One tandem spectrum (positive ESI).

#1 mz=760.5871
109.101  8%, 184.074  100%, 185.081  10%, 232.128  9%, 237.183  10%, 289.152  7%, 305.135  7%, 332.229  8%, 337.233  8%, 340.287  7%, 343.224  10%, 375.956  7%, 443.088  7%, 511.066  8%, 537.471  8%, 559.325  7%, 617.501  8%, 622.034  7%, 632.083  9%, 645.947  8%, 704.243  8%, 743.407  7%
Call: [M+H]+ of PC 34:1, C42H82NO8P (rule-based lipid annotation). Only the total of carbons and double bonds is known. Retention 5.8 min.
Fragment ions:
  m/z 109.101 C8H13+
  m/z 184.074 C5H15NO4P+
  m/z 185.081 C9H13O4+
  m/z 305.135 C10H26O8P+
  m/z 343.224 C15H36O6P+

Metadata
Study organism: Pseudomonas aeruginosa group
Instrument: maXis
This injection: material: sputum culture in artificial CF medium; health: cystic fibrosis; setting: pH 6
Dataset: WinCF pH Experiments
